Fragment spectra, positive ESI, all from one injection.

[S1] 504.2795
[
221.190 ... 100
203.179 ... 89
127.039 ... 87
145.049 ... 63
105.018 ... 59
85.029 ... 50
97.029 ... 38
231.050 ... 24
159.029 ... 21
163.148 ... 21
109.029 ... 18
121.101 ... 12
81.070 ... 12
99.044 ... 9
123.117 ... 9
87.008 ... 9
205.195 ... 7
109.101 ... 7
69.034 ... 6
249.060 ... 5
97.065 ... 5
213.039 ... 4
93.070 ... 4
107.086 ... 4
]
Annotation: Ion C24H42NO10+, likely [M+NH4]+ of C24H38O10; structure open. Confidence 0.99. tR 6.6 min.
Fragment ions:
  69.034 = C4H5O+
  81.070 = C6H9+
  85.029 = C4H5O2+
  87.008 = C3H3O3+
  93.070 = C7H9+
  97.029 = C5H5O2+
  97.065 = C6H9O+
  99.044 = C5H7O2+
  105.018 = C3H5O4+
  107.086 = C8H11+
  109.029 = C6H5O2+
  109.101 = C8H13+
  121.101 = C9H13+
  123.117 = C9H15+
  127.039 = C6H7O3+
  145.049 = C6H9O4+
  159.029 = C6H7O5+
  163.148 = C12H19+
  203.179 = C15H23+
  205.195 = C15H25+
  213.039 = C9H9O6+
  221.190 = C15H25O+
  231.050 = C9H11O7+
  249.060 = C9H13O8+

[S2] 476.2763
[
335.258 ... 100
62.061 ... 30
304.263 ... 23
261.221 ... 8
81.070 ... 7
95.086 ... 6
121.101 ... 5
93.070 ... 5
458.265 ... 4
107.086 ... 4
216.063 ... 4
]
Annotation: Fragments are those of a lysophosphatidylethanolamine. Mass fits LPE 18:3, C23H42NO7P, as [M+H]+. tR 7.6 min.
Fragment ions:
  62.061 = C2H8NO+
  81.070 = C6H9+
  93.070 = C7H9+
  95.086 = C7H11+
  107.086 = C8H11+
  121.101 = C9H13+
  216.063 = C5H15NO6P+
  261.221 = C18H29O+
  304.263 = C20H34NO+
  335.258 = C21H35O3+
  458.265 = C23H41NO6P+ (loss of H2O)

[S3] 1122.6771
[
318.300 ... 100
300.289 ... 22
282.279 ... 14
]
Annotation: No annotation. tR 7.2 min.

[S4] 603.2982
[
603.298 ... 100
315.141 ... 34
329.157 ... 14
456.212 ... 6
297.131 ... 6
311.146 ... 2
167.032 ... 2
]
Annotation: Ion C27H48NaO13+, likely [M+Na]+ of C27H48O13; structure open. Confidence 0.99. tR 7.2 min.
Fragment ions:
  167.032 = C6H8NaO4+
  297.131 = C13H22NaO6+
  311.146 = C14H24NaO6+
  315.141 = C13H24NaO7+
  329.157 = C14H26NaO7+
  603.298 = precursor

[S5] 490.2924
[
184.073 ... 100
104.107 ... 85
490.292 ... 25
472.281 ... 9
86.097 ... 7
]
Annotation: Lipid: LPC 16:3 (C24H44NO7P, [M+H]+). tR 7.2 min.
Fragment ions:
  86.097 = C5H12N+
  104.107 = C5H14NO+
  184.073 = C5H15NO4P+
  472.281 = C24H43NO6P+ (loss of H2O)
  490.292 = precursor

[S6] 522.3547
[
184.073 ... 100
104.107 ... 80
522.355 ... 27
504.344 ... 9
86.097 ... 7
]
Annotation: Fragments are those of a lysophosphatidylcholine. Mass fits LPC 18:1, C26H52NO7P, as [M+H]+. tR 7.4 min.
Fragment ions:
  86.097 = C5H12N+
  104.107 = C5H14NO+
  184.073 = C5H15NO4P+
  504.344 = C26H51NO6P+ (loss of H2O)
  522.355 = precursor

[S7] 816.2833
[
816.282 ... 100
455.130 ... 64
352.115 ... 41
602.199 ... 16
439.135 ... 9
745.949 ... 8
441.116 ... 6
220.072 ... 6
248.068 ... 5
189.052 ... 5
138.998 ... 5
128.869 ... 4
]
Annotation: No confident match or formula. tR 5.8 min.

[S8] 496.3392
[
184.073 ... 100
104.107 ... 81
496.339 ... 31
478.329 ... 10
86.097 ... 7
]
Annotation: lysophosphatidylcholine; LPC 16:0; C24H50NO7P; [M+H]+. tR 7.1 min.
Fragment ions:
  86.097 = C5H12N+
  104.107 = C5H14NO+
  184.073 = C5H15NO4P+
  478.329 = C24H49NO6P+ (loss of H2O)
  496.339 = precursor

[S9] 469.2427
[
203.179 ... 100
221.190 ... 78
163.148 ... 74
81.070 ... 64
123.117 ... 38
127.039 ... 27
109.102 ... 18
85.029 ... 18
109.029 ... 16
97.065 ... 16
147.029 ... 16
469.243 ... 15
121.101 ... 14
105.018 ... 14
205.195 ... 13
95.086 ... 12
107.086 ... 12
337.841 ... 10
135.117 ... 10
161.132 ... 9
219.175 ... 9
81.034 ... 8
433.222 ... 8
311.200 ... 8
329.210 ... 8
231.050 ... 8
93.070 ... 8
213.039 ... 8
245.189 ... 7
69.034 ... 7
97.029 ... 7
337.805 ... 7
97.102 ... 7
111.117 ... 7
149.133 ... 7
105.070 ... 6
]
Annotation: Ion formula C24H37O9+; adduct and structure open. Confidence 0.93. tR 6.6 min.
Fragment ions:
  69.034 = C4H5O+
  81.034 = C5H5O+
  81.070 = C6H9+
  85.029 = C4H5O2+
  93.070 = C7H9+
  95.086 = C7H11+
  97.029 = C5H5O2+
  97.065 = C6H9O+
  97.102 = C7H13+
  105.018 = C3H5O4+
  105.070 = C8H9+
  107.086 = C8H11+
  109.029 = C6H5O2+
  109.102 = C8H13+
  111.117 = C8H15+
  121.101 = C9H13+
  123.117 = C9H15+
  127.039 = C6H7O3+
  135.117 = C10H15+
  147.029 = C5H7O5+
  149.133 = C11H17+
  161.132 = C12H17+
  163.148 = C12H19+
  203.179 = C15H23+
  205.195 = C15H25+
  213.039 = C9H9O6+
  219.175 = C15H23O+
  221.190 = C15H25O+
  231.050 = C9H11O7+
  245.189 = C17H25O+
  311.200 = C21H27O2+
  329.210 = C21H29O3+
  433.222 = C24H33O7+ (loss of 2 H2O)
  469.243 = precursor

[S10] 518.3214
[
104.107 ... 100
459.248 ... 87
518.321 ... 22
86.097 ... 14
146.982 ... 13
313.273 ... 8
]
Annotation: Lipid LPC 16:0 (C24H50NO7P, [M+Na]+), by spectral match. The spectrum gives chain length, not branching or attachment site. (lysophosphatidylcholine). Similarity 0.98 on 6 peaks. tR 7.2 min.
Fragment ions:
  86.097 = C5H12N+
  104.107 = C5H14NO+
  146.982 = C2H5NaO4P+
  313.273 = C19H37O3+
  459.248 = C21H41NaO7P+ (loss of C3H9N)
  518.321 = precursor

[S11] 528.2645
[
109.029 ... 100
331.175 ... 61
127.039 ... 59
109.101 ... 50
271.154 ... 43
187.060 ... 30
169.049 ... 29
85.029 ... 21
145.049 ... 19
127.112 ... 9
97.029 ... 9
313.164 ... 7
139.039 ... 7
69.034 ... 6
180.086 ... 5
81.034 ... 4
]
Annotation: Ion C22H42NO13+, likely [M+NH4]+ of C22H38O13; structure open. Class: Saccharolipids. Confidence 1.00. tR 5.7 min.
Fragment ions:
  69.034 = C4H5O+
  81.034 = C5H5O+
  85.029 = C4H5O2+
  97.029 = C5H5O2+
  109.029 = C6H5O2+
  109.101 = C8H13+
  127.039 = C6H7O3+
  127.112 = C8H15O+
  139.039 = C7H7O3+
  145.049 = C6H9O4+
  169.049 = C8H9O4+
  180.086 = C6H14NO5+
  187.060 = C8H11O5+
  271.154 = C14H23O5+
  331.175 = C16H27O7+

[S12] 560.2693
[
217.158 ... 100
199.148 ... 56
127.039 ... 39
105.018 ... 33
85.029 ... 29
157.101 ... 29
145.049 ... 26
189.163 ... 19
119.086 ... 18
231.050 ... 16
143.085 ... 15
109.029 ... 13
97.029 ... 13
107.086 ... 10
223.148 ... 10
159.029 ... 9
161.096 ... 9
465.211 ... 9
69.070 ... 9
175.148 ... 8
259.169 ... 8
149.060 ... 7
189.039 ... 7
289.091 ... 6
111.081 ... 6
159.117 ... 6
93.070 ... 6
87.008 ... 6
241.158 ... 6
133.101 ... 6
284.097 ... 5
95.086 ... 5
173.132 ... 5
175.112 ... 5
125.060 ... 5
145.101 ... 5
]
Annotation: Ion C26H42NO12+, likely [M+NH4]+ of C26H38O12; structure open. Confidence 0.99. tR 6.0 min.
Fragment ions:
  69.070 = C5H9+
  85.029 = C4H5O2+
  87.008 = C3H3O3+
  93.070 = C7H9+
  95.086 = C7H11+
  97.029 = C5H5O2+
  105.018 = C3H5O4+
  107.086 = C8H11+
  109.029 = C6H5O2+
  111.081 = C7H11O+
  119.086 = C9H11+
  125.060 = C7H9O2+
  127.039 = C6H7O3+
  133.101 = C10H13+
  143.085 = C11H11+
  145.049 = C6H9O4+
  145.101 = C11H13+
  149.060 = C9H9O2+
  157.101 = C12H13+
  159.029 = C6H7O5+
  159.117 = C12H15+
  161.096 = C11H13O+
  173.132 = C13H17+
  175.112 = C12H15O+
  175.148 = C13H19+
  189.039 = C7H9O6+
  189.163 = C14H21+
  199.148 = C15H19+
  217.158 = C15H21O+
  223.148 = C17H19+
  231.050 = C9H11O7+
  241.158 = C17H21O+
  259.169 = C17H23O2+
  284.097 = C9H18NO9+
  289.091 = C12H17O8+
  465.211 = C24H33O9+ (loss of C2H9NO3)

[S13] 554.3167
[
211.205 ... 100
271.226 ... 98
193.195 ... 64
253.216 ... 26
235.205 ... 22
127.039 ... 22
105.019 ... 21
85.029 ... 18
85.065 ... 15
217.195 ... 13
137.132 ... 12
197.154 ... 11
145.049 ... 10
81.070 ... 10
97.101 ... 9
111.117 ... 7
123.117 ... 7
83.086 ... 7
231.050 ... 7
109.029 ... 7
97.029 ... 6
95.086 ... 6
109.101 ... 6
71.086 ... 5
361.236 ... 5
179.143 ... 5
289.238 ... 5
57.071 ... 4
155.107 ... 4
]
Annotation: Ion C25H48NO12+, likely [M+NH4]+ of C25H44O12; structure open. Class: Fatty Acyls. Confidence 0.99. tR 6.2 min.
Fragment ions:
  57.071 = C4H9+
  71.086 = C5H11+
  81.070 = C6H9+
  83.086 = C6H11+
  85.029 = C4H5O2+
  85.065 = C5H9O+
  95.086 = C7H11+
  97.029 = C5H5O2+
  97.101 = C7H13+
  105.019 = C3H5O4+
  109.029 = C6H5O2+
  109.101 = C8H13+
  111.117 = C8H15+
  123.117 = C9H15+
  127.039 = C6H7O3+
  137.132 = C10H17+
  145.049 = C6H9O4+
  155.107 = C9H15O2+
  179.143 = C12H19O+
  193.195 = C14H25+
  197.154 = C12H21O2+
  211.205 = C14H27O+
  217.195 = C16H25+
  231.050 = C9H11O7+
  235.205 = C16H27O+
  253.216 = C16H29O2+
  271.226 = C16H31O3+
  289.238 = C16H33O4+
  361.236 = C22H33O4+

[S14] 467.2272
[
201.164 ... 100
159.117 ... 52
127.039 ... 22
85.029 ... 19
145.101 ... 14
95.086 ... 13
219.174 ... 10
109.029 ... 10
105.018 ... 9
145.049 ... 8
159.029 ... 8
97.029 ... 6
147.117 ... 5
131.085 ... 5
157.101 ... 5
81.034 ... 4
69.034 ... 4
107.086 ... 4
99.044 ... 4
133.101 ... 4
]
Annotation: Ion formula C24H35O9+; adduct and structure open. Class: Prenol lipids. Confidence 0.99. tR 5.9 min.
Fragment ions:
  69.034 = C4H5O+
  81.034 = C5H5O+
  85.029 = C4H5O2+
  95.086 = C7H11+
  97.029 = C5H5O2+
  99.044 = C5H7O2+
  105.018 = C3H5O4+
  107.086 = C8H11+
  109.029 = C6H5O2+
  127.039 = C6H7O3+
  131.085 = C10H11+
  133.101 = C10H13+
  145.049 = C6H9O4+
  145.101 = C11H13+
  147.117 = C11H15+
  157.101 = C12H13+
  159.029 = C6H7O5+
  159.117 = C12H15+
  201.164 = C15H21+
  219.174 = C15H23O+

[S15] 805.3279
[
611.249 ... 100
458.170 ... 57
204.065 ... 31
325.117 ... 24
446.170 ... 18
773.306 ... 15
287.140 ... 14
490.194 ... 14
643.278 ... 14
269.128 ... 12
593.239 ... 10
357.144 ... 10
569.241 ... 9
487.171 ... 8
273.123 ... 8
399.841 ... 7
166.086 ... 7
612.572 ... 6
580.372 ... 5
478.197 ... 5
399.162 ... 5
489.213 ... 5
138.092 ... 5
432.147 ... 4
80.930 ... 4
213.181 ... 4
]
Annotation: Formula C41H48N4O13, ion [M+H]+. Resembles Ep-PxB-5 (C=CC1=C(C)C(=Cc2[nH]c(C3c4[nH]c(Cc5[nH]c(C=O)c(C)c5CCOC5OC(CO)C(O)C(O)C5O)c(C)c4C(=O)C3C(=O)OC)c(CCC(=O)O)c2C)NC1=O) but not peak for peak; possibly an isomer. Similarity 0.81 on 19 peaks. tR 5.9 min.
Fragment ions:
  138.092 = C8H12NO+
  166.086 = C9H12NO2+
  204.065 = C11H10NO3+
  269.128 = C16H17N2O2+
  273.123 = C15H17N2O3+
  287.140 = C16H19N2O3+
  325.117 = C18H17N2O4+
  357.144 = C19H21N2O5+
  446.170 = C25H24N3O5+
  458.170 = C26H24N3O5+
  478.197 = C26H28N3O6+
  487.171 = C24H27N2O9+
  490.194 = C24H30N2O9+•

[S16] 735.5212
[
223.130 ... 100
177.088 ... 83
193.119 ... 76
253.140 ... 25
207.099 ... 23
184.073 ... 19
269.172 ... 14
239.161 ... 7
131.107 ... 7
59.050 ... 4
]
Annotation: No annotation. tR 7.4 min.

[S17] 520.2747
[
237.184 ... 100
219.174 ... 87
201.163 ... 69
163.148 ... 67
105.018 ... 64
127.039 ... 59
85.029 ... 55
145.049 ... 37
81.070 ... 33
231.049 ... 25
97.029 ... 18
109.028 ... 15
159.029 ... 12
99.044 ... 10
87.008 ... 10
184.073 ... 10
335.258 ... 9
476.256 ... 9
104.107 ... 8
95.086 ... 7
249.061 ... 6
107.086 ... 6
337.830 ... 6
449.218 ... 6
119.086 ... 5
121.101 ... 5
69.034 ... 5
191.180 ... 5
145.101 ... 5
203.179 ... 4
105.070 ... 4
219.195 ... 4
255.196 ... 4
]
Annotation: Ion formula C24H42NO11+; adduct and structure open. Confidence 1.00. tR 6.0 min.
Fragment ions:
  69.034 = C4H5O+
  81.070 = C6H9+
  85.029 = C4H5O2+
  87.008 = C3H3O3+
  95.086 = C7H11+
  97.029 = C5H5O2+
  99.044 = C5H7O2+
  105.018 = C3H5O4+
  105.070 = C8H9+
  107.086 = C8H11+
  109.028 = C6H5O2+
  119.086 = C9H11+
  121.101 = C9H13+
  127.039 = C6H7O3+
  145.049 = C6H9O4+
  145.101 = C11H13+
  159.029 = C6H7O5+
  163.148 = C12H19+
  184.073 = C9H12O4+•
  191.180 = C14H23+
  201.163 = C15H21+
  203.179 = C15H23+
  219.174 = C15H23O+
  219.195 = C12H27O3+
  231.049 = C9H11O7+
  237.184 = C15H25O2+
  249.061 = C9H13O8+
  255.196 = C15H27O3+
  335.258 = C21H35O3+
  449.218 = C24H33O8+ (loss of H9NO3)

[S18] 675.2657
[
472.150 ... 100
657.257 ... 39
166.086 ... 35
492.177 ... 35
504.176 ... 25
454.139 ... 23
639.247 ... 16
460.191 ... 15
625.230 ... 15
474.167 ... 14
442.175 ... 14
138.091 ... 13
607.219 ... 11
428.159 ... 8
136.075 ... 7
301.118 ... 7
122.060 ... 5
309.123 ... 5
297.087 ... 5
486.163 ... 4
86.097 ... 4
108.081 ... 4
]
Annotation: Ion C35H39N4O10+, likely [M+H]+ of C35H38N4O10; structure open. Class: Tetrapyrroles and derivatives. Confidence 0.99. tR 5.7 min.
Fragment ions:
  86.097 = C5H12N+
  108.081 = C7H10N+
  122.060 = C7H8NO+
  136.075 = C8H10NO+
  138.091 = C8H12NO+
  166.086 = C9H12NO2+
  297.087 = C16H13N2O4+
  301.118 = C16H17N2O4+
  309.123 = C18H17N2O3+
  442.175 = C26H24N3O4+
  454.139 = C26H20N3O5+
  472.150 = C26H22N3O6+
  474.167 = C26H24N3O6+
  492.177 = C26H26N3O7+
  504.176 = C27H26N3O7+
  607.219 = C34H31N4O7+ (loss of CH8O3)
  625.230 = C34H33N4O8+ (loss of CH6O2)
  639.247 = C35H35N4O8+ (loss of 2 H2O)
  657.257 = C35H37N4O9+ (loss of H2O)

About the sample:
Study organism: Viridiplantae
Acquired on: Orbitrap Fusion
Setting: botanical garden, adult live plants
Study: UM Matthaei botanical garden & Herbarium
